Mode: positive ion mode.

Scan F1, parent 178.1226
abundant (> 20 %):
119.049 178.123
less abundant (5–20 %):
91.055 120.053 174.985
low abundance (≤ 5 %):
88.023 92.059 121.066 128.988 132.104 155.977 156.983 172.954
The ion is C11H16NO+. (p = 1.00). tR 0.6 min.
Annotated peaks: 178.123 C11H16NO+ (precursor); 119.049 C8H7O+ (C3H9N lost); 91.055 C7H7+ (C4H9NO lost)

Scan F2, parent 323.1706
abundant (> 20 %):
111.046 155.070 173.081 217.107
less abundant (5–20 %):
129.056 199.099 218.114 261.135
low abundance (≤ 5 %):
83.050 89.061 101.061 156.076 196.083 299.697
The ion is C14H27O8+. (p = 0.98). tR 0.9 min.
Annotated peaks: 261.135 C12H21O6+ (C2H6O2 lost); 217.107 C10H17O5+; 173.081 C8H13O4+; 155.070 C8H11O3+; 129.056 C6H9O3+; 111.046 C6H7O2+

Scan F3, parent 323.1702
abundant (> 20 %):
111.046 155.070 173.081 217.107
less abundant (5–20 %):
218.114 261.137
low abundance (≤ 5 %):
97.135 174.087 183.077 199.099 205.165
The ion is C14H27O8+. Class: Fatty Acyls. (p = 0.98). tR 1.0 min.
Annotated peaks: 217.107 C10H17O5+; 173.081 C8H13O4+; 155.070 C8H11O3+; 111.046 C6H7O2+

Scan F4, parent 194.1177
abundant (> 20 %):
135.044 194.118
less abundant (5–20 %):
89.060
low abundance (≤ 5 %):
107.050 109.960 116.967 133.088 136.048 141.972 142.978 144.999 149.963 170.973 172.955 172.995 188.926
The ion is C11H16NO2+. (p = 0.99). tR 0.9 min.
Annotated peaks: 194.118 C11H16NO2+ (precursor); 135.044 C8H7O2+ (C3H9N lost); 107.050 C7H7O+ (C4H9NO lost)

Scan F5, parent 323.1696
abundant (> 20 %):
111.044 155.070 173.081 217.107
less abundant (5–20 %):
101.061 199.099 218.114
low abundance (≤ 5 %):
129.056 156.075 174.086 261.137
The ion is C14H27O8+. (p = 0.98). tR 0.4 min.
Annotated peaks: 217.107 C10H17O5+; 173.081 C8H13O4+; 155.070 C8H11O3+; 129.056 C6H9O3+; 111.044 C6H7O2+; 101.061 C5H9O2+

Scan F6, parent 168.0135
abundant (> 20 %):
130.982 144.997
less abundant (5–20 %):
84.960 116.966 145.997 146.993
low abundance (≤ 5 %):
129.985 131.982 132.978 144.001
No confident match or formula. tR 0.4 min.

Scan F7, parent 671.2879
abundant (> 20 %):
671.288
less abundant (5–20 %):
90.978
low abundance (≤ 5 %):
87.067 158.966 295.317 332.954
Unknown. tR 0.3 min.

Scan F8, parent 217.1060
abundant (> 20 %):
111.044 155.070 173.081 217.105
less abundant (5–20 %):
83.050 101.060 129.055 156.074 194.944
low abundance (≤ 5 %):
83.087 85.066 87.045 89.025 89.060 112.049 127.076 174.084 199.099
Unknown. tR 0.6 min.

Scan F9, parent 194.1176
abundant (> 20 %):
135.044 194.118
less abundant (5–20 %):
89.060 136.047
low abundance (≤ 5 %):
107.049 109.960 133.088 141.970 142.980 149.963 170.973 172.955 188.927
The ion is C11H16NO2+. (p = 0.99). tR 0.3 min.
Annotated peaks: 194.118 C11H16NO2+ (precursor); 135.044 C8H7O2+ (C3H9N lost); 107.049 C7H7O+ (C4H9NO lost)

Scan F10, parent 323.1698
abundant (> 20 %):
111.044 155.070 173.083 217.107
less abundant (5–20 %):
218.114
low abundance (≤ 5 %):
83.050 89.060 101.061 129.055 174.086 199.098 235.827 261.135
The ion is C14H27O8+. Class: Fatty Acyls. (p = 0.98). tR 0.8 min.
Annotated peaks: 217.107 C10H17O5+; 173.083 C8H13O4+; 155.070 C8H11O3+; 129.055 C6H9O3+; 111.044 C6H7O2+; 101.061 C5H9O2+; 89.060 C4H9O2+

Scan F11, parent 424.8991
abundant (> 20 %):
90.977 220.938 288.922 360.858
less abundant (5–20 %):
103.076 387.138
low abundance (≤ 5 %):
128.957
Not annotated. tR 0.4 min.

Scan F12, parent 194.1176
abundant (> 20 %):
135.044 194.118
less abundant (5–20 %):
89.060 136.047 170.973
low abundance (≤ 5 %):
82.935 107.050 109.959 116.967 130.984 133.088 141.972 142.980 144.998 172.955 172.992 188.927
The ion is C11H16NO2+. (p = 0.99). tR 0.8 min.
Annotated peaks: 194.118 C11H16NO2+ (precursor); 135.044 C8H7O2+ (C3H9N lost); 107.050 C7H7O+ (C4H9NO lost)

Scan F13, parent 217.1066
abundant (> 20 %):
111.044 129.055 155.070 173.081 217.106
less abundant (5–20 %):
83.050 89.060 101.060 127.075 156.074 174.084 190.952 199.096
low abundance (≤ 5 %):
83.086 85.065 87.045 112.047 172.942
The ion is C10H17O5+. (p = 0.99). tR 0.4 min.
Annotated peaks: 217.106 C10H17O5+ (precursor); 199.096 C10H15O4+ (H2O lost); 173.081 C8H13O4+ (C2H4O lost); 155.070 C8H11O3+ (C2H6O2 lost); 129.055 C6H9O3+ (C4H8O2 lost); 127.075 C7H11O2+ (C3H6O3 lost); 111.044 C6H7O2+; 101.060 C5H9O2+; 89.060 C4H9O2+; 87.045 C4H7O2+; 83.050 C5H7O+

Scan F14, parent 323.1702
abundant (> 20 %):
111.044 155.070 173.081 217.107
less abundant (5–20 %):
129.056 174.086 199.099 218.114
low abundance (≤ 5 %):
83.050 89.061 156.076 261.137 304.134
The ion is C14H27O8+. (p = 0.98). tR 0.6 min.
Annotated peaks: 261.137 C12H21O6+ (C2H6O2 lost); 217.107 C10H17O5+; 173.081 C8H13O4+; 155.070 C8H11O3+; 129.056 C6H9O3+; 111.044 C6H7O2+

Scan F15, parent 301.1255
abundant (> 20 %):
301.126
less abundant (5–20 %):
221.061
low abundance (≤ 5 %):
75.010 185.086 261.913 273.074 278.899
Not annotated. tR 0.8 min.

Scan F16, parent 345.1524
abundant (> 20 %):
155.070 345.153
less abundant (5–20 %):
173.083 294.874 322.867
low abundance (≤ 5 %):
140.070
Not annotated. tR 0.3 min.

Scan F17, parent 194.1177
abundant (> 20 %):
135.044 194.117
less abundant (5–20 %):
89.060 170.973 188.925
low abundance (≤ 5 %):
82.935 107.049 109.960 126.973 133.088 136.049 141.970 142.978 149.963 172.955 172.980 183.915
The ion is C11H16NO2+. (p = 0.99). tR 0.2 min.
Annotated peaks: 194.117 C11H16NO2+ (precursor); 135.044 C8H7O2+ (C3H9N lost); 107.049 C7H7O+ (C4H9NO lost)

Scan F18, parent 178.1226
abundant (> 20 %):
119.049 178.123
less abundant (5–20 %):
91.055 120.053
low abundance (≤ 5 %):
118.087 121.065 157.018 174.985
The ion is C11H16NO+. (p = 1.00). tR 0.3 min.
Annotated peaks: 178.123 C11H16NO+ (precursor); 119.049 C8H7O+ (C3H9N lost); 91.055 C7H7+ (C4H9NO lost)

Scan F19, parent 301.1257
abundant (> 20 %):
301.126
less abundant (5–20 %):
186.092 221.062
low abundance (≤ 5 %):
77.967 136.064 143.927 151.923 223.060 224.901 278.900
Unknown. tR 0.6 min.

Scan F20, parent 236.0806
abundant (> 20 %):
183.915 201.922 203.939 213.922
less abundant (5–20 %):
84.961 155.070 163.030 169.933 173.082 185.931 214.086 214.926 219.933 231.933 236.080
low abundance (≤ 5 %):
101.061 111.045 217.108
No annotation. tR 0.6 min.

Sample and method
Acquired on: Q Exactive
Study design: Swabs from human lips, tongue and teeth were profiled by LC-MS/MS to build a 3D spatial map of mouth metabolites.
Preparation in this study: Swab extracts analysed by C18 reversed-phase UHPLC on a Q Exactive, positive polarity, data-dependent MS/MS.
Run type: standard
Method: C18 RP-UHPLC, Q Exactive, positive mode
Title: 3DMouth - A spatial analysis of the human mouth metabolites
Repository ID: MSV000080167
